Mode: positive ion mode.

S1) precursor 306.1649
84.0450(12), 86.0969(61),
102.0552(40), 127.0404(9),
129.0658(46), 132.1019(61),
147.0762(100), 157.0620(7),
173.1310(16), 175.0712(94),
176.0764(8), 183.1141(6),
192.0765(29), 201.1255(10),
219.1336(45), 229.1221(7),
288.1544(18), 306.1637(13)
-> C12H24N3O6+; most likely C12H23N3O6 as [M+H]+. No structure assigned. Class: Polypeptides. (p = 0.97). Retention time: 39 s.
Candidates for C12H23N3O6 [M+H]+, with the chance of each: 0.49 Ser-Ser-Leu, CC(C)CC(NC(=O)C(CO)NC(=O)C(N)CO)C(=O)O; 0.10 Ser-Ser-Ile, CCC(C)C(NC(=O)C(CO)NC(=O)C(N)CO)C(=O)O; 0.41 other
Peak assignments: 306.1637 = C12H24N3O6+ precursor; 219.1336 = C9H19N2O4+ (loss of C3H5NO2); 192.0765 = C9H10N3O2+; 175.0712 = C6H11N2O4+; 157.0620 = C6H9N2O3+; 147.0762 = C5H11N2O3+; 132.1019 = C6H14NO2+; 129.0658 = C5H9N2O2+; 102.0552 = C4H8NO2+; 86.0969 = C5H12N+; 84.0450 = C4H6NO+

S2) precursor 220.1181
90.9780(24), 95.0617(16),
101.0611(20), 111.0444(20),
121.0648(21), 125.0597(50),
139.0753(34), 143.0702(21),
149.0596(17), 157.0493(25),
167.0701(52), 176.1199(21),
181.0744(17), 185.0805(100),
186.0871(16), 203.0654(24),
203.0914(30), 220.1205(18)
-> C9H18NO5+; most likely C9H14O5 as [M+NH4]+. No structure assigned. (p = 0.94). Retention time: 51 s.
Peak assignments: 220.1205 = C9H18NO5+ precursor; 203.0914 = C9H15O5+ (loss of NH3); 185.0805 = C9H13O4+ (loss of H2O + NH3); 167.0701 = C9H11O3+ (loss of 2 H2O + NH3); 157.0493 = C7H9O4+ (loss of C2H9NO); 149.0596 = C9H9O2+ (loss of H9NO3); 143.0702 = C7H11O3+ (loss of C2H7NO2); 139.0753 = C8H11O2+ (loss of CH7NO3); 125.0597 = C7H9O2+ (loss of C2H9NO3); 121.0648 = C8H9O+ (loss of CH9NO4); 111.0444 = C6H7O2+

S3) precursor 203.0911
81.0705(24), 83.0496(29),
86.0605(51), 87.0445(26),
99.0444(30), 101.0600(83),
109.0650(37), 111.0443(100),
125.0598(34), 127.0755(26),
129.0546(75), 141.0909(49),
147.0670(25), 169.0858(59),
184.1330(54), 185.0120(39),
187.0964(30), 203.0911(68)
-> Ion formula C9H15O5+; adduct and structure open. (p = 0.98). Retention time: 53 s.
Peak assignments: 203.0911 = C9H15O5+ precursor; 141.0909 = C8H13O2+ (loss of CH2O3); 129.0546 = C6H9O3+ (loss of C3H6O2); 127.0755 = C7H11O2+ (loss of C2H4O3); 125.0598 = C7H9O2+ (loss of C2H6O3); 111.0443 = C6H7O2+ (loss of C3H8O3); 109.0650 = C7H9O+ (loss of C2H6O4); 101.0600 = C5H9O2+; 99.0444 = C5H7O2+; 87.0445 = C4H7O2+; 83.0496 = C5H7O+; 81.0705 = C6H9+

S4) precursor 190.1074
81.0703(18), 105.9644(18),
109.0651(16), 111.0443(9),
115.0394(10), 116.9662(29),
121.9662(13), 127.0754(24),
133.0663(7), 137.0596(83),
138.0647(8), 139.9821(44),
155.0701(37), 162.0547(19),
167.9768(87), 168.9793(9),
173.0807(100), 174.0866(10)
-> C8H16NO4+; most likely C8H12O4 as [M+NH4]+. No structure assigned. (p = 0.94). Retention time: 83 s.
Peak assignments: 173.0807 = C8H13O4+ (loss of NH3); 155.0701 = C8H11O3+ (loss of H2O + NH3); 137.0596 = C8H9O2+ (loss of 2 H2O + NH3); 127.0754 = C7H11O2+ (loss of CH5NO2); 115.0394 = C5H7O3+ (loss of C3H9NO); 111.0443 = C6H7O2+ (loss of C2H9NO2); 109.0651 = C7H9O+ (loss of CH7NO3); 81.0703 = C6H9+

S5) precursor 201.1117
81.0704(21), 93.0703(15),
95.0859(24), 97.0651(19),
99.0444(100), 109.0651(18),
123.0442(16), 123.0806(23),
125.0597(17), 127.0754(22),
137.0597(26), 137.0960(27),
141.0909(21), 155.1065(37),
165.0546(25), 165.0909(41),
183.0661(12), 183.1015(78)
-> C10H17O4+; most likely C10H16O4 as [M+H]+. No structure assigned. (p = 0.89). Retention time: 100 s.
Candidates for C10H16O4 [M+H]+, with the chance of each: 0.31 6,9-dioxo-decanoic acid, CC(=O)CCC(=O)CCCCC(=O)O; 0.69 other
Peak assignments: 183.1015 = C10H15O3+ (loss of H2O); 165.0909 = C10H13O2+ (loss of 2 H2O); 155.1065 = C9H15O2+ (loss of CH2O2); 141.0909 = C8H13O2+ (loss of C2H4O2); 137.0960 = C9H13O+ (loss of CH2O2 + H2O); 137.0597 = C8H9O2+ (loss of C2H8O2); 127.0754 = C7H11O2+ (loss of C3H6O2); 125.0597 = C7H9O2+ (loss of C3H8O2); 123.0806 = C8H11O+ (loss of C2H6O3); 123.0442 = C7H7O2+ (loss of C3H10O2); 109.0651 = C7H9O+ (loss of C3H8O3); 99.0444 = C5H7O2+; 97.0651 = C6H9O+; 95.0859 = C7H11+; 93.0703 = C7H9+; 81.0704 = C6H9+

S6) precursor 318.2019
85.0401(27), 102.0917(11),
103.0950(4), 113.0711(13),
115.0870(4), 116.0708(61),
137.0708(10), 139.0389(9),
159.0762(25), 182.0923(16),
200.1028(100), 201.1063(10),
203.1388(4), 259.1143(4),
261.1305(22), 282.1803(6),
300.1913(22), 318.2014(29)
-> Best ion formula, uncertain: C14H28N3O5+. (p = 0.61). Retention time: 108 s.
Peak assignments: 318.2014 = C14H28N3O5+ precursor; 300.1913 = C14H26N3O4+ (loss of H2O); 282.1803 = C14H24N3O3+ (loss of 2 H2O); 203.1388 = C9H19N2O3+; 200.1028 = C8H14N3O3+; 159.0762 = C6H11N2O3+; 139.0389 = C7H7O3+; 137.0708 = C7H9N2O+; 116.0708 = C5H10NO2+; 115.0870 = C5H11N2O+; 113.0711 = C5H9N2O+; 102.0917 = C5H12NO+; 85.0401 = C3H5N2O+

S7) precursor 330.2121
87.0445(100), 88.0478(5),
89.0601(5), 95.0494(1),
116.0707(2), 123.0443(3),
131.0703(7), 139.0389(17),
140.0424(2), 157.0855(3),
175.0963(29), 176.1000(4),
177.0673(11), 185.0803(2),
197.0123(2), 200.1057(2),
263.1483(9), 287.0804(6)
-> No annotation. Retention time: 109 s.

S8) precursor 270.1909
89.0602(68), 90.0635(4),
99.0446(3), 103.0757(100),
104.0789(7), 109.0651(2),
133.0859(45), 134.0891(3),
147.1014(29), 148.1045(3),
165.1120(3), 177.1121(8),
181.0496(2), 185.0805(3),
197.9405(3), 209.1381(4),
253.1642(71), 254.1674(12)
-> [M+NH4]+ of C11H24O6: 2,5,8,11,14-Pentaoxahexadecan-16-ol, COCCOCCOCCOCCOCCO. Class: Organooxygen compounds. (p = 0.94). Retention time: 112 s.
Candidates for C11H24O6 [M+NH4]+, with the chance of each: 0.94 2,5,8,11,14-Pentaoxahexadecan-16-ol, COCCOCCOCCOCCOCCO; 0.06 other
Peak assignments: 253.1642 = C11H25O6+ (loss of NH3); 209.1381 = C9H21O5+ (loss of C2H7NO); 177.1121 = C8H17O4+ (loss of C3H11NO2); 147.1014 = C7H15O3+ (*CCOCCOCCOC); 103.0757 = C5H11O2+ (*CCOCCOC); 89.0602 = C4H9O2+

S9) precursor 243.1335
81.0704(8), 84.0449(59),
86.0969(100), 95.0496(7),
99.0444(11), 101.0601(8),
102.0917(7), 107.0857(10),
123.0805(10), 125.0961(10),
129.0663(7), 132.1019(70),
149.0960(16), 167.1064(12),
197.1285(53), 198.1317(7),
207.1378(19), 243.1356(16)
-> C11H19N2O4+; most likely C11H18N2O4 as [M+H]+. No structure assigned. Class: Carboxylic acids and derivatives. (p = 0.92). Retention time: 124 s.
Candidates for C11H18N2O4 [M+H]+, with the chance of each: 0.13 Pyroglutamylleucine, CC(C)CC(NC(=O)C1CCC(=O)N1)C(=O)O; 0.03 CC(C)CC1NC(=O)C(CCC(=O)O)NC1=O; 0.84 other
Peak assignments: 243.1356 = C11H19N2O4+ precursor; 197.1285 = C10H17N2O2+ (loss of CH2O2); 167.1064 = C10H15O2+ (loss of CH4N2O2); 149.0960 = C10H13O+ (loss of CH6N2O3); 132.1019 = C6H14NO2+; 129.0663 = C5H9N2O2+; 123.0805 = C8H11O+; 107.0857 = C8H11+; 102.0917 = C5H12NO+; 101.0601 = C5H9O2+; 99.0444 = C5H7O2+; 95.0496 = C6H7O+; 86.0969 = C5H12N+; 84.0449 = C4H6NO+; 81.0704 = C6H9+

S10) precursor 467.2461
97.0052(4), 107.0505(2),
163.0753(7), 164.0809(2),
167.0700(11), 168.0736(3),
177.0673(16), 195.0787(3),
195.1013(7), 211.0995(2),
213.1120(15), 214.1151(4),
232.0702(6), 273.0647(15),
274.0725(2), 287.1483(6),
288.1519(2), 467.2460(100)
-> C19H40NaO11+; most likely C19H40O11 as [M+Na]+. No structure assigned. Class: Glycerolipids. Another ion of the same compound would help confirm this. (p = 0.91). Retention time: 126 s.
Peak assignments: 467.2460 = C19H40NaO11+ precursor; 287.1483 = C12H24NaO6+; 213.1120 = C11H17O4+; 195.1013 = C11H15O3+; 167.0700 = C9H11O3+; 163.0753 = C10H11O2+

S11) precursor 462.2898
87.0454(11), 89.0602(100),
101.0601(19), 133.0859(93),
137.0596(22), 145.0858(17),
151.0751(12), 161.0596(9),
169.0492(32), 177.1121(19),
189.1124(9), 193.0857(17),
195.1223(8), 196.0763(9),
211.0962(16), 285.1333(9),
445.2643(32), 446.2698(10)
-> C19H44NO11+; most likely C19H40O11 as [M+NH4]+. No structure assigned. Class: Glycerolipids. (p = 0.98). Retention time: 127 s.
Peak assignments: 445.2643 = C19H41O11+ (loss of NH3); 211.0962 = C11H15O4+; 196.0763 = C13H10NO+; 195.1223 = C8H19O5+; 193.0857 = C11H13O3+; 189.1124 = C9H17O4+; 177.1121 = C8H17O4+; 169.0492 = C8H9O4+; 161.0596 = C10H9O2+; 151.0751 = C9H11O2+; 145.0858 = C7H13O3+; 137.0596 = C8H9O2+; 101.0601 = C5H9O2+; 89.0602 = C4H9O2+

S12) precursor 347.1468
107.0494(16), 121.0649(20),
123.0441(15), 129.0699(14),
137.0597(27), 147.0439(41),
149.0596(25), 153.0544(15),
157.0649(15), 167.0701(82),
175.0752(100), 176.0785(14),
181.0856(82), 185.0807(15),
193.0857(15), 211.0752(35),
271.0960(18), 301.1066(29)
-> C19H23O6+; most likely C19H22O6 as [M+H]+. No structure assigned. (p = 0.97). Retention time: 129 s.
Peak assignments: 301.1066 = C17H17O5+ (loss of C2H6O); 271.0960 = C16H15O4+ (loss of C3H8O2); 211.0752 = C14H11O2+; 193.0857 = C11H13O3+; 185.0807 = C9H13O4+; 181.0856 = C10H13O3+; 175.0752 = C11H11O2+; 167.0701 = C9H11O3+; 157.0649 = C11H9O+; 153.0544 = C8H9O3+; 149.0596 = C9H9O2+; 147.0439 = C9H7O2+; 137.0597 = C8H9O2+; 129.0699 = C10H9+; 123.0441 = C7H7O2+; 121.0649 = C8H9O+; 107.0494 = C7H7O+

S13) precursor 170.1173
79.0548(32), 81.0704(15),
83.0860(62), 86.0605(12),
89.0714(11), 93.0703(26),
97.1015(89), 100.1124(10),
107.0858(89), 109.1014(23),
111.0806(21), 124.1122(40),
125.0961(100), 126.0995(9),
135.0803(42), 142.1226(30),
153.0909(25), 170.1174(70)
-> Ion formula C9H16NO2+; adduct and structure open. (p = 1.00). Retention time: 134 s.
Peak assignments: 170.1174 = C9H16NO2+ precursor; 153.0909 = C9H13O2+ (loss of NH3); 142.1226 = C8H16NO+ (loss of CO); 135.0803 = C9H11O+ (loss of H2O + NH3); 124.1122 = C8H14N+ (loss of CH2O2); 111.0806 = C7H11O+ (loss of C2H5NO); 109.1014 = C8H13+ (loss of CH3NO2); 107.0858 = C8H11+ (loss of CH5NO2); 100.1124 = C6H14N+ (loss of C3H2O2); 97.1015 = C7H13+ (loss of C2H3NO2); 93.0703 = C7H9+ (loss of C2H7NO2); 86.0605 = C4H8NO+ (loss of C5H8O); 83.0860 = C6H11+ (loss of C3H5NO2); 81.0704 = C6H9+ (loss of C3H7NO2); 79.0548 = C6H7+ (loss of C3H9NO2)

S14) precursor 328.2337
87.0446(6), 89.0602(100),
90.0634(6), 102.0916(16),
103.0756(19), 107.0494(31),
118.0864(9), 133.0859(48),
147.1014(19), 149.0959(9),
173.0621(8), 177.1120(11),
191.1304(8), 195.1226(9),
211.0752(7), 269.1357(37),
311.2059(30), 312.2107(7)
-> C14H34NO7+; most likely C14H30O7 as [M+NH4]+. No structure assigned. Class: Organooxygen compounds. (p = 0.92). Retention time: 135 s.
Candidates for C14H30O7 [M+NH4]+, with the chance of each: 0.10 OCCCOCCOCCOCCOCCOCCCO; 0.05 OCCCOCCCOCCOCCOCCOCCO (in silico); 0.04 CC(O)COC(C)COCCOCCOCCOCCO (in silico); 0.81 other
Peak assignments: 311.2059 = C14H31O7+ (loss of NH3); 195.1226 = C8H19O5+; 177.1120 = C8H17O4+; 149.0959 = C10H13O+; 147.1014 = C7H15O3+; 107.0494 = C7H7O+; 103.0756 = C5H11O2+; 89.0602 = C4H9O2+; 87.0446 = C4H7O2+

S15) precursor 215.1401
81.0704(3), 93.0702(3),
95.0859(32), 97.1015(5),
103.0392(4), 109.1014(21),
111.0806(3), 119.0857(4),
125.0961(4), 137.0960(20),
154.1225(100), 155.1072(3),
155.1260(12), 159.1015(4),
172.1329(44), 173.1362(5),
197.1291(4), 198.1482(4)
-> C10H19N2O3+; most likely C10H18N2O3 as [M+H]+. No structure assigned. (p = 0.95). Retention time: 139 s.
Candidates for C10H18N2O3 [M+H]+, with the chance of each: 0.39 Dethiobiotin, CC1NC(=O)NC1CCCCCC(=O)O; 0.04 2-[1-[(carbamoylamino)methyl]cyclohexyl]acetic acid, NC(=O)NCC1(CC(=O)O)CCCCC1; 0.57 other
Peak assignments: 197.1291 = C10H17N2O2+ (loss of H2O); 172.1329 = C9H18NO2+ (loss of HNCO); 159.1015 = C8H15O3+ (loss of C2H4N2); 154.1225 = C9H16NO+ (loss of CH3NO2); 137.0960 = C9H13O+ (loss of CH6N2O2); 119.0857 = C9H11+ (loss of CH8N2O3); 109.1014 = C8H13+; 97.1015 = C7H13+; 95.0859 = C7H11+

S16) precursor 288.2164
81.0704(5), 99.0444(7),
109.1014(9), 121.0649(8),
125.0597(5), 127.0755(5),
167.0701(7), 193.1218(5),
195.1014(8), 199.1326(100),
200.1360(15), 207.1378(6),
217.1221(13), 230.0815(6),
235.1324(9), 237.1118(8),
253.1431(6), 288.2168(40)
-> Ion formula C15H30NO4+; adduct and structure open. (p = 0.94). Retention time: 141 s.
Peak assignments: 288.2168 = C15H30NO4+ precursor; 207.1378 = C13H19O2+ (loss of C2H11NO2); 199.1326 = C11H19O3+ (loss of C4H11NO); 193.1218 = C12H17O2+ (loss of C3H13NO2); 127.0755 = C7H11O2+; 125.0597 = C7H9O2+; 121.0649 = C8H9O+; 109.1014 = C8H13+; 99.0444 = C5H7O2+; 81.0704 = C6H9+

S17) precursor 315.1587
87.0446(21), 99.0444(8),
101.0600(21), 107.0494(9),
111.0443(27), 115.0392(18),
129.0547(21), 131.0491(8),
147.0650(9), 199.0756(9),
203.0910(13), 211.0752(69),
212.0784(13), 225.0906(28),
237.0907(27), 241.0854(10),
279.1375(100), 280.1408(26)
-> Best ion formula, uncertain: C19H23O4+. (p = 0.81). Retention time: 145 s.
Peak assignments: 279.1375 = C19H19O2+ (loss of 2 H2O); 241.0854 = C15H13O3+ (loss of C4H10O); 237.0907 = C16H13O2+ (loss of C3H10O2); 225.0906 = C15H13O2+ (loss of C4H10O2); 211.0752 = C14H11O2+; 199.0756 = C13H11O2+; 147.0650 = C6H11O4+; 131.0491 = C9H7O+; 129.0547 = C6H9O3+; 115.0392 = C5H7O3+; 111.0443 = C6H7O2+; 107.0494 = C7H7O+; 101.0600 = C5H9O2+; 99.0444 = C5H7O2+; 87.0446 = C4H7O2+

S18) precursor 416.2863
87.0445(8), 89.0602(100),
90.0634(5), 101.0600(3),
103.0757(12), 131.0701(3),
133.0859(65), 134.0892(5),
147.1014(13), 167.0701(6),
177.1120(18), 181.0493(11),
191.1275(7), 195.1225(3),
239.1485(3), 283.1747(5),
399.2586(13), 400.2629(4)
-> C18H42NO9+; most likely C18H38O9 as [M+NH4]+. No structure assigned. Class: Organooxygen compounds. (p = 0.97). Retention time: 148 s.
Candidates for C18H38O9 [M+NH4]+, with the chance of each: 0.13 CC(O)COC(C)COCCOCCOCCOCCOCCOCCO (in silico); 0.05 COCCOCCOCCOCCOCCOCCOCCOCCCO; 0.05 COCCOCCOCCOCCOCCOCCOCCOCCOC; 0.03 CC(CO)OCC(C)OCCOCCOCCOCCOCCOCCO (in silico); 0.74 other
Peak assignments: 399.2586 = C18H39O9+ (loss of NH3); 283.1747 = C12H27O7+; 191.1275 = C9H19O4+; 181.0493 = C9H9O4+; 177.1120 = C8H17O4+; 167.0701 = C9H11O3+; 147.1014 = C7H15O3+; 103.0757 = C5H11O2+; 89.0602 = C4H9O2+; 87.0445 = C4H7O2+

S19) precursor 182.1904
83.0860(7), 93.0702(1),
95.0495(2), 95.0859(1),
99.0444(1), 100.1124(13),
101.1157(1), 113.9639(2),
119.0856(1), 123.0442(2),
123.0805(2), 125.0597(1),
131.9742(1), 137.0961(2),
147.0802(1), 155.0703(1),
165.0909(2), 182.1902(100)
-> Ion formula C12H24N+; adduct and structure open. (p = 0.98). Retention time: 149 s.
Peak assignments: 182.1902 = C12H24N+ precursor; 100.1124 = C6H14N+ (loss of C6H10); 95.0859 = C7H11+ (loss of C5H13N); 93.0702 = C7H9+ (loss of C5H15N); 83.0860 = C6H11+ (loss of C6H13N)

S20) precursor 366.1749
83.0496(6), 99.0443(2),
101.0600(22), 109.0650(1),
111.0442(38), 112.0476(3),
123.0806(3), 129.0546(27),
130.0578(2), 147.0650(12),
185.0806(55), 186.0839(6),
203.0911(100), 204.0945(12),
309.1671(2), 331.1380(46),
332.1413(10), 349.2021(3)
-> C15H28NO9+; most likely C15H24O9 as [M+NH4]+. No structure assigned. (p = 1.00). Retention time: 157 s.
Candidates for C15H24O9 [M+NH4]+, with the chance of each: 0.30 O=C(O)CCCCC(=O)OCC(CO)OC(=O)CCCCC(=O)O; 0.10 O=C(O)CCCCC(=O)OCC(O)COC(=O)CCCCC(=O)O (in silico); 0.60 other
Peak assignments: 331.1380 = C15H23O8+ (loss of H2O + NH3); 203.0911 = C9H15O5+; 185.0806 = C9H13O4+; 147.0650 = C6H11O4+; 129.0546 = C6H9O3+; 111.0442 = C6H7O2+; 101.0600 = C5H9O2+; 83.0496 = C5H7O+

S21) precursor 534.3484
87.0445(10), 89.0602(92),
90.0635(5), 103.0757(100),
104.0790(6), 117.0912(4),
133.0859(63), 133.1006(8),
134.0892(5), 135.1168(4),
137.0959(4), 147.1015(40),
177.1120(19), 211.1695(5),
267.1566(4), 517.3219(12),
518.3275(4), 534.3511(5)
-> C23H52NO12+; most likely C23H48O12 as [M+NH4]+. No structure assigned. Class: Organooxygen compounds. (p = 1.00). Retention time: 158 s.
Candidates for C23H48O12 [M+NH4]+, with the chance of each: 0.47 COCCOCCOCCOCCOCCOCCOCCOCCOCCOCCOCCO; 0.53 other
Peak assignments: 534.3511 = C23H52NO12+ precursor; 517.3219 = C23H49O12+ (loss of NH3); 211.1695 = C13H23O2+; 177.1120 = C8H17O4+; 147.1015 = C7H15O3+; 135.1168 = C10H15+; 117.0912 = C6H13O2+; 103.0757 = C5H11O2+; 89.0602 = C4H9O2+; 87.0445 = C4H7O2+

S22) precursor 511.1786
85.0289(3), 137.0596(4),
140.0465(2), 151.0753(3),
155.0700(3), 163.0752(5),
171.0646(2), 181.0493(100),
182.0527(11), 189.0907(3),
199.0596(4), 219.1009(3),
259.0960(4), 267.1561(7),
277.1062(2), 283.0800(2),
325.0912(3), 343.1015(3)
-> Ion formula C24H31O12+; adduct and structure open. Class: Tannins. (p = 0.96). Retention time: 159 s.
Peak assignments: 259.0960 = C15H15O4+; 181.0493 = C9H9O4+; 163.0752 = C10H11O2+

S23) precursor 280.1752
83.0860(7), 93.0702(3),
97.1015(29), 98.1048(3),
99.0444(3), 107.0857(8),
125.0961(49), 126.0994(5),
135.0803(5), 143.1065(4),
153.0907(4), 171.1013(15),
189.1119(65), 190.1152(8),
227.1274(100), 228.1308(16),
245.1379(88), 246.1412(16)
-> C12H26NO6+; most likely C12H22O6 as [M+NH4]+. No structure assigned. (p = 1.00). Retention time: 162 s.
Peak assignments: 245.1379 = C12H21O5+ (loss of H2O + NH3); 227.1274 = C12H19O4+ (loss of 2 H2O + NH3); 189.1119 = C9H17O4+ (loss of C3H9NO2); 171.1013 = C9H15O3+; 153.0907 = C9H13O2+; 135.0803 = C9H11O+; 107.0857 = C8H11+; 97.1015 = C7H13+; 83.0860 = C6H11+

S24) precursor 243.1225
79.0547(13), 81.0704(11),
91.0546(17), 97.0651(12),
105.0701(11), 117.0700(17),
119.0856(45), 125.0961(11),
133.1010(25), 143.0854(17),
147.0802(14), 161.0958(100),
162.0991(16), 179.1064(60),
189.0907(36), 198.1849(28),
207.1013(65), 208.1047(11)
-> C12H19O5+; most likely C12H18O5 as [M+H]+. No structure assigned. (p = 0.79). Retention time: 166 s.
Peak assignments: 207.1013 = C12H15O3+ (loss of 2 H2O); 189.0907 = C12H13O2+ (loss of 3 H2O); 179.1064 = C11H15O2+ (loss of CH2O2 + H2O); 161.0958 = C11H13O+ (loss of CH6O4); 147.0802 = C10H11O+ (loss of C2H8O4); 143.0854 = C11H11+; 119.0856 = C9H11+; 117.0700 = C9H9+; 105.0701 = C8H9+; 97.0651 = C6H9O+; 91.0546 = C7H7+; 81.0704 = C6H9+; 79.0547 = C6H7+

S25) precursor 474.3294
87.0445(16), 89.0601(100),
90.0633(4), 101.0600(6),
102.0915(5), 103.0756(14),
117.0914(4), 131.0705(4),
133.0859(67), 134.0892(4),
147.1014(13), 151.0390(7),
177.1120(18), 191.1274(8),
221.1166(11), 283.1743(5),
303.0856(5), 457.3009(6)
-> Best formula C21H44O10 as [M+NH4]+; not identified further. Retention time: 167 s.
Peak assignments: 457.3009 = C21H45O10+ (loss of NH3); 283.1743 = C12H27O7+; 221.1166 = C13H17O3+; 191.1274 = C9H19O4+; 177.1120 = C8H17O4+; 151.0390 = C8H7O3+; 147.1014 = C7H15O3+; 131.0705 = C6H11O3+; 117.0914 = C6H13O2+; 103.0756 = C5H11O2+; 101.0600 = C5H9O2+; 89.0601 = C4H9O2+; 87.0445 = C4H7O2+

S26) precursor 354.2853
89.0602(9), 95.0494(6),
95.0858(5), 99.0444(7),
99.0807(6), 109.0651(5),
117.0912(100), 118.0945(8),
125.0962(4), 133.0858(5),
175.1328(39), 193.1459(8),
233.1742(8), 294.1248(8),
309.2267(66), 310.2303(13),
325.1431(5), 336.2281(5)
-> C17H40NO6+; most likely C17H36O6 as [M+NH4]+. No structure assigned. (p = 0.93). Retention time: 173 s.
Candidates for C17H36O6 [M+NH4]+, with the chance of each: 0.17 CCOCC(C)OCC(C)OCC(C)OCC(C)OCC(C)O; 0.05 CCOC(C)COC(C)COC(C)COC(C)COC(C)CO; 0.78 other
Peak assignments: 309.2267 = C15H33O6+ (loss of C2H7N); 175.1328 = C9H19O3+; 117.0912 = C6H13O2+; 109.0651 = C7H9O+; 99.0807 = C6H11O+; 99.0444 = C5H7O2+; 95.0858 = C7H11+; 95.0494 = C6H7O+; 89.0602 = C4H9O2+

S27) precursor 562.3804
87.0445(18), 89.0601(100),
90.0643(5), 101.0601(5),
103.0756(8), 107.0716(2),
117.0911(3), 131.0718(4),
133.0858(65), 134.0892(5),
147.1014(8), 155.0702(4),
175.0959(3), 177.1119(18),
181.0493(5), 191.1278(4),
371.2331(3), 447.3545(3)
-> C25H56NO12+; most likely C25H52O12 as [M+NH4]+. No structure assigned. Class: Organooxygen compounds. (p = 0.96). Retention time: 175 s.
Candidates for C25H52O12 [M+NH4]+, with the chance of each: 0.06 CC(C)OCCOCCOCCOCCOCCOCCOCCOCCOCCOCCOCCO; 0.05 CCOCCOCCOCCOCCOCCOCCOCCOCCOCCOCCOCCOC; 0.04 CC(COCCOCCOCCOCCOCCO)OCC(C)OCC(C)OCCOCCOCCO (in silico); 0.85 other
Peak assignments: 191.1278 = C9H19O4+; 181.0493 = C9H9O4+; 177.1119 = C8H17O4+; 147.1014 = C7H15O3+; 103.0756 = C5H11O2+; 101.0601 = C5H9O2+; 89.0601 = C4H9O2+; 87.0445 = C4H7O2+

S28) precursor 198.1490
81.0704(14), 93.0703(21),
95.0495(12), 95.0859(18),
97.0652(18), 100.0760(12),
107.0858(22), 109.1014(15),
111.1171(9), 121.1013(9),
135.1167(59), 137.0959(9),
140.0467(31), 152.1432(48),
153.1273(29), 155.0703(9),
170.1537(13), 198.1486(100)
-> Ion formula C11H20NO2+; adduct and structure open. (p = 0.98). Retention time: 183 s.
Candidates for C11H19NO2 [M+H]+, with the chance of each: 0.11 azacyclododecane-2,12-dione, O=C1CCCCCCCCCC(=O)N1; 0.89 other
Peak assignments: 198.1486 = C11H20NO2+ precursor; 170.1537 = C10H20NO+ (loss of CO); 153.1273 = C10H17O+ (loss of CH3NO); 152.1432 = C10H18N+ (loss of CH2O2); 137.0959 = C9H13O+ (loss of C2H7NO); 135.1167 = C10H15+ (loss of CH5NO2); 121.1013 = C9H13+ (loss of C2H7NO2); 111.1171 = C8H15+ (loss of C3H5NO2); 109.1014 = C8H13+ (loss of C3H7NO2); 107.0858 = C8H11+ (loss of C3H9NO2); 100.0760 = C5H10NO+ (loss of C6H10O); 97.0652 = C6H9O+; 95.0859 = C7H11+; 95.0495 = C6H7O+; 93.0703 = C7H9+; 81.0704 = C6H9+

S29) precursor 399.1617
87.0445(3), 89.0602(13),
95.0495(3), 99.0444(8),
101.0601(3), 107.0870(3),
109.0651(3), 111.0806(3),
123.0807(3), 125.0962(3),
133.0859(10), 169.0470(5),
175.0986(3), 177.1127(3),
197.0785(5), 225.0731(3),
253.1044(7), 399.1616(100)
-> C17H28NaO9+; most likely C17H28O9 as [M+Na]+. No structure assigned. Another ion of the same compound would help confirm this. (p = 0.91). Retention time: 186 s.
Peak assignments: 399.1616 = C17H28NaO9+ precursor; 253.1044 = C11H18NaO5+; 225.0731 = C9H14NaO5+; 197.0785 = C8H14NaO4+; 177.1127 = C8H17O4+; 169.0470 = C6H10NaO4+; 123.0807 = C8H11O+; 111.0806 = C7H11O+; 109.0651 = C7H9O+; 101.0601 = C5H9O2+; 99.0444 = C5H7O2+; 95.0495 = C6H7O+; 89.0602 = C4H9O2+; 87.0445 = C4H7O2+

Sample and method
Source given for the study: environmental samples
MS platform: Q Exactive
Setting: roommates apartment
Material: surface swab
Extract: 50% ethanol swab
Study: MS Human Habitat Group 4
